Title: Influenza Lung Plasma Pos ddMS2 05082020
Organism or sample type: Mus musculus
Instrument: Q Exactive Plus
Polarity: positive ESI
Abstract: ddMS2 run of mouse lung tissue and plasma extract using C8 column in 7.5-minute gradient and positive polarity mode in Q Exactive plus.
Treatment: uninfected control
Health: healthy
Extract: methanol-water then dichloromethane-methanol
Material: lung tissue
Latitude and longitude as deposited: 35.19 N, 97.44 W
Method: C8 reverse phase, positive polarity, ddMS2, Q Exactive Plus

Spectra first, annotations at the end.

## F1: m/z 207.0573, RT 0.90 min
> 207.0578 69 [precursor]
> 179.0626 30 [C11H12Cl+]
> 179.0442 23
> 170.0730 11
> 165.0109 8 [C9H6ClO+]
> 163.0313 9 [C10H8Cl+]
> 155.9770 6
> 151.0314 8 [C9H8Cl+]
> 142.0781 71 [C11H10+•]
> 141.0703 25 [C11H9+]
> 141.0107 10 [C7H6ClO+]
> 138.9949 28 [C7H4ClO+]
> 125.0157 100 [C7H6Cl+]
> 115.0545 10 [C9H7+]
> 95.0859 7
> 95.0499 9 [C6H7O+]
> 81.0706 9 [C6H9+]
> 67.0551 21 [C5H7+]
## F2: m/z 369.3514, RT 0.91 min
> 369.3522 100 [precursor]
> 175.1487 11 [C13H19+]
> 161.1329 29 [C12H17+]
> 149.1328 11 [C11H17+]
> 147.1172 44 [C11H15+]
> 135.1173 27 [C10H15+]
> 133.1015 13 [C10H13+]
> 119.0861 14 [C9H11+]
> 109.1017 31 [C8H13+]
> 107.0861 16 [C8H11+]
> 105.0704 19 [C8H9+]
> 95.0862 37 [C7H11+]
> 93.0705 17 [C7H9+]
> 83.0863 16 [C6H11+]
> 81.0706 38 [C6H9+]
> 69.0707 17 [C5H9+]
> 67.0551 19 [C5H7+]
> 57.0708 12 [C4H9+]
## F3: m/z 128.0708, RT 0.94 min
> 128.0711 88 [precursor]
> 110.0606 16 [C6H8NO+]
> 100.0764 13 [C5H10NO+]
> 86.0608 5 [C4H8NO+]
> 86.0067 6
> 82.0659 100 [C5H8N+]
> 80.0502 5 [C5H6N+]
> 57.0457 7
> 55.0552 7 [C4H7+]
## F4: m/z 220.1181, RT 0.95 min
> 220.1184 53 [precursor]
> 202.1080 35 [C9H16NO4+]
> 196.9321 15
> 184.0974 16 [C9H14NO3+]
> 149.0154 4
> 142.0867 7 [C7H12NO2+]
> 125.0155 5
> 124.0761 17 [C7H10NO+]
> 116.0347 15 [C4H6NO3+ (piece *C(=O)NCCC(=O)O)]
> 103.0760 7 [C5H11O2+ (piece *C(O)C(C)(C)CO)]
> 98.0243 10 [C4H4NO2+]
> 95.0499 6 [C6H7O+]
> 90.0557 100 [C3H8NO2+]
> 85.0655 10 [C5H9O+]
> 72.0452 11 [C3H6NO+]
> 70.0296 6 [C3H4NO+]
> 69.0708 5 [C5H9+]
> 57.0708 7 [C4H9+]
## F5: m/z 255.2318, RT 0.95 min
> 237.2217 39 [C16H29O+]
> 219.2111 56 [C16H27+]
> 149.1330 31
> 135.1174 36 [C10H15+]
> 121.1016 34 [C9H13+]
> 109.1018 29 [C8H13+]
> 107.0860 35 [C8H11+]
> 97.1018 53 [C7H13+]
> 95.0862 61 [C7H11+]
> 93.0706 48 [C7H9+]
> 83.0863 71 [C6H11+]
> 81.0707 73 [C6H9+]
> 79.0550 30 [C6H7+]
> 71.0863 52 [C5H11+]
> 69.0707 100 [C5H9+]
> 67.0551 40 [C5H7+]
> 57.0708 91 [C4H9+]
> 55.0551 66 [C4H7+]
## F6: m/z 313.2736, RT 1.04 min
> 313.2739 100 [precursor]
> 264.1886 7
> 149.0239 17
> 136.0612 7
> 109.1016 17 [C8H13+]
> 95.0862 23 [C7H11+]
> 91.0550 75 [C7H7+]
> 85.1019 11 [C6H13+]
> 84.9604 6
> 83.0861 9 [C6H11+]
> 81.0708 19 [C6H9+]
> 71.0863 40 [C5H11+]
> 69.0707 12 [C5H9+]
> 67.0552 13 [C5H7+]
> 57.0708 47 [C4H9+]
> 57.0343 8 [C3H5O+]
> 56.9655 6
> 55.0552 9 [C4H7+]
## F7: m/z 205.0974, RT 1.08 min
> 188.0712 100 [C11H10NO2+]
> 170.0605 6 [C11H8NO+]
> 159.0922 10 [C10H11N2+ tryptophan immonium]
> 146.0605 88 [C9H8NO+]
> 144.0813 19 [C10H10N+]
> 143.0734 5
> 132.0813 9 [C9H10N+ (piece *Cc1c[nH]c2ccccc12)]
> 118.0657 32 [C8H8N+ (piece *c1c[nH]c2ccccc12)]
## F8: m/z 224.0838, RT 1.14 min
> 224.0839 24 [precursor]
> 207.0577 69 [C12H12ClO+]
> 206.0737 6 [C12H13ClN+]
> 200.9732 5
> 189.0472 6 [C12H10Cl+]
> 179.0627 34 [C11H12Cl+]
> 163.0312 10 [C10H8Cl+]
> 155.9751 5
> 151.0315 5 [C9H8Cl+]
> 125.0157 100 [C7H6Cl+]
> 67.0551 8 [C5H7+]
## F9: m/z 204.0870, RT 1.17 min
> 204.0872 13 [precursor]
> 145.0500 4 [C6H9O4+]
> 85.0291 15 [C4H5O2+]
> 60.0453 100 [C2H6NO+]
## F10: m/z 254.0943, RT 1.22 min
> 254.0949 100 [precursor]
> 236.0844 12 [C13H15ClNO+]
> 205.0418 10 [C12H10ClO+]
> 195.0578 30 [C11H12ClO+]
> 179.0262 5 [C10H8ClO+]
> 177.0471 25 [C11H10Cl+]
> 163.0314 8 [C10H8Cl+]
> 152.0266 12 [C8H7ClN+]
> 151.0314 49 [C9H8Cl+]
> 149.0451 3
> 142.0781 20 [C11H10+•]
> 141.0708 5 [C11H9+]
> 138.9950 9 [C7H4ClO+]
> 125.0158 45 [C7H6Cl+]
> 117.0705 6 [C9H9+]
> 116.0628 7 [C9H8+•]
> 115.0547 7 [C9H7+]
> 67.0551 4 [C5H7+]
## F11: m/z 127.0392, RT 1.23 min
> 127.0395 100 [precursor]
> 110.0243 1
> 109.0653 1
> 109.0292 3 [C6H5O2+]
> 99.0448 4 [C5H7O2+]
> 85.9638 1
> 85.0289 1 [C4H5O2+]
> 84.9606 1
> 81.0706 2
> 81.0343 4 [C5H5O+]
> 79.0551 1
> 71.0500 11 [C4H7O+]
> 67.9357 1
> 57.0344 2 [C3H5O+]
> 56.9658 1
> 55.0552 1 [C4H7+]
> 55.0188 11 [C3H3O+]
> 53.0395 3 [C4H5+]
## F12: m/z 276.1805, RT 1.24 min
> 276.1814 59 [precursor]
> 226.8949 7
> 208.8834 6
> 180.8890 4
> 172.9529 7
> 145.0500 6 [C6H9O4+]
> 103.0399 5 [C4H7O3+]
> 85.0292 100 [C4H5O2+]
> 69.0707 11 [C5H9+]
> 60.0816 6 [C3H10N+]

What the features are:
F1 (207.0573): Composition C12H12ClO+; not identified further. Another ion of the same compound would help confirm this. Estimated probability 0.91.
F2 (369.3514): Composition C27H45+; not identified further.
F3 (128.0708): Composition C6H10NO2+; not identified further.
F4 (220.1181): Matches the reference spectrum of pantothenic acid. Formula C9H17NO5, ion [M+H]+, structure CC(C)(CO)C(O)C(=O)NCCC(=O)O.
F5 (255.2318): Composition C16H31O2+; not identified further. Estimated probability 1.00.
F6 (313.2736): Composition C19H37O3+; not identified further.
F7 (205.0974): Putatively Tryptophan (C11H12N2O2, [M+H]+): NC(Cc1c[nH]c2ccccc12)C(=O)O
F8 (224.0838): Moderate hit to Norketamine, c1cccc(C2(N)CCCCC2=O)c1Cl; C12H14ClNO as [M+H]+. The formula is firmer than the structure.
F9 (204.0870): Composition C8H14NO5+; not identified further.
Chance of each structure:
N-Acetyl-glucopyranosylamine, CC(=O)NC1OC(CO)C(O)C(O)C1O as [M+H-H2O]+ 0.08
CC1=NC2C(O1)OC(CO)C(O)C2O as [M+H]+ 0.03
CC(=O)NC1C2OCC(O2)C(O)C1O as [M+H]+ 0.03
none of these 0.86
F10 (254.0943): Ion C13H17ClNO2+, likely [M+H]+ of C13H16ClNO2; structure open. Estimated probability 0.99.
Chance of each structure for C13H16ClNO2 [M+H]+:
Cyclohexanone, 2-(2-chlorophenyl)-6-hydroxy-2-(methylamino), CNC1(c2ccccc2Cl)CCCC(O)C1=O 0.35
4-Hydroxyketamine, CNC1(c2ccccc2Cl)CC(O)CCC1=O 0.12
CNC1(c2ccccc2Cl)CCC(O)CC1=O 0.11
none of these 0.42
F11 (127.0392): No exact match. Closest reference: 4-Hydroxy-2,5-Dimethylfuran-3(2h)-One, CC1=C(O)C(=O)C(C)O1 ([M+H]+ 129.0546), shifted by -2.0157 (-H2). So [M+H]+ of C6H6O3. Suggests two fewer hydrogens (one more ring or double bond). Treat the relationship as a lead only.
F12 (276.1805): Fragments are those of a acylcarnitine. Mass fits CAR 6:0;O, C13H25NO5, as [M+H]+.
